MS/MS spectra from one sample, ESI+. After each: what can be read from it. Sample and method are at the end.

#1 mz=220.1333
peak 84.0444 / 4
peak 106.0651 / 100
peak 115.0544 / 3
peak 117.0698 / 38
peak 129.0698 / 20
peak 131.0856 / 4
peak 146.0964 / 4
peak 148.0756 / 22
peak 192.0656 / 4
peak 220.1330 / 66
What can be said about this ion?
Likely formula C13H17NO2 ([M+H]+, ion C13H18NO2+). Retention 8.9 min.
Peak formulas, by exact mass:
  106.0651 C7H8N+
  117.0698 C9H9+
  129.0698 C10H9+
  131.0856 C10H11+
  146.0964 C10H12N+
  148.0756 C9H10NO+
  220.1330 C13H18NO2+ (precursor)

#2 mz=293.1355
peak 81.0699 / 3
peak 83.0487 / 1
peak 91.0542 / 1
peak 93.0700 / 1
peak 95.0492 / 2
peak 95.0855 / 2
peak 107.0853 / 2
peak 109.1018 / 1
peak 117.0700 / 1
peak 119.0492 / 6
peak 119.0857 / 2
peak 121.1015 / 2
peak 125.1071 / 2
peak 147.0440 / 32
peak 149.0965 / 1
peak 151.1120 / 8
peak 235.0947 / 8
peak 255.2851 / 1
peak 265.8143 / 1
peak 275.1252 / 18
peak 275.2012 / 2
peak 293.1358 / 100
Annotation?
The ion is C14H22NaO5+. This ion alone may not settle the call. Retention 9.0 min.
Peak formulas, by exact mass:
  81.0699 C6H9+
  83.0487 C5H7O+
  91.0542 C7H7+
  93.0700 C7H9+
  95.0492 C6H7O+
  95.0855 C7H11+
  107.0853 C8H11+
  109.1018 C8H13+
  117.0700 C9H9+
  119.0492 C8H7O+
  119.0857 C9H11+
  121.1015 C9H13+
  147.0440 C9H7O2+
  149.0965 C10H13O+
  151.1120 C10H15O+
  235.0947 C11H16NaO4+
  275.1252 C14H20NaO4+
  293.1358 C14H22NaO5+ (precursor)

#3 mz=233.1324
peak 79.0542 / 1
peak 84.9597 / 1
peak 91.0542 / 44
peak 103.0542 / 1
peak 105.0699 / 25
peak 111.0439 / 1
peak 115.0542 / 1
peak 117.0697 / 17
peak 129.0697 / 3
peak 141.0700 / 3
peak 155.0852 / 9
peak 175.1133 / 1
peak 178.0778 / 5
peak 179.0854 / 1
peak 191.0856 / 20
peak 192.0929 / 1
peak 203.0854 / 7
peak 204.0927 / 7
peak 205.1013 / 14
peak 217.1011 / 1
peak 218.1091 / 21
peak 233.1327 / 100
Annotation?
The ion is C18H17+. Retention 9.1 min.
Peak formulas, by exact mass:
  91.0542 C7H7+
  105.0699 C8H9+
  117.0697 C9H9+
  129.0697 C10H9+
  141.0700 C11H9+
  155.0852 C12H11+
  178.0778 C14H10+•
  191.0856 C15H11+
  203.0854 C16H11+
  204.0927 C16H12+•
  205.1013 C16H13+
  218.1091 C17H14+•
  233.1327 C18H17+ (precursor)

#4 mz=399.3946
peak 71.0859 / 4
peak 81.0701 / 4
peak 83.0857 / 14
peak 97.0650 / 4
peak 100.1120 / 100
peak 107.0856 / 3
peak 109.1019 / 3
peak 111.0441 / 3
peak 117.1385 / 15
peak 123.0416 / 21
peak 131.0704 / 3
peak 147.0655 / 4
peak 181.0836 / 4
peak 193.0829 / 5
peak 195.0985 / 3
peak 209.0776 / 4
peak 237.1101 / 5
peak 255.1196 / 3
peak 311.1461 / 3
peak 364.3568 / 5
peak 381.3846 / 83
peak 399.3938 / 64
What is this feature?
Likely formula C24H50N2O2 ([M+H]+, ion C24H51N2O2+). Likely class: Fatty Acyls. Retention 9.8 min.
Ranked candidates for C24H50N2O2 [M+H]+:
  N-(6-aminohexyl)-12-hydroxyoctadecanamide, CCCCCCC(O)CCCCCCCCCCC(=O)NCCCCCCN (0.30)
  CCCCCCCCCCCCCCCC(O)CC(=O)NCCCCCCN (in silico) (0.04)
  CCCCCCCCC(O)CCCCCCCCC(=O)NCCCCCCN (in silico) (0.03)
  none of these (0.63)
Peak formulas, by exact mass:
  71.0859 C5H11+
  81.0701 C6H9+
  83.0857 C6H11+
  100.1120 C6H14N+
  117.1385 C6H17N2+
  364.3568 C24H46NO+
  381.3846 C24H49N2O+
  399.3938 C24H51N2O2+ (precursor)

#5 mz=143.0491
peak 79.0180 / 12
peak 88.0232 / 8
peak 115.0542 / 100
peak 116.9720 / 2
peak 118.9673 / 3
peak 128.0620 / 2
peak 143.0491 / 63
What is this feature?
The ion is C10H7O+. Retention 10.0 min.
Peak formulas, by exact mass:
  79.0180 C5H3O+
  115.0542 C9H7+
  143.0491 C10H7O+ (precursor)

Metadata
Mass spectrometer: Q Exactive
Method: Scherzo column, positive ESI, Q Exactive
Run type: blank
Study: Tomato Endophyte Positive Mode
Accession: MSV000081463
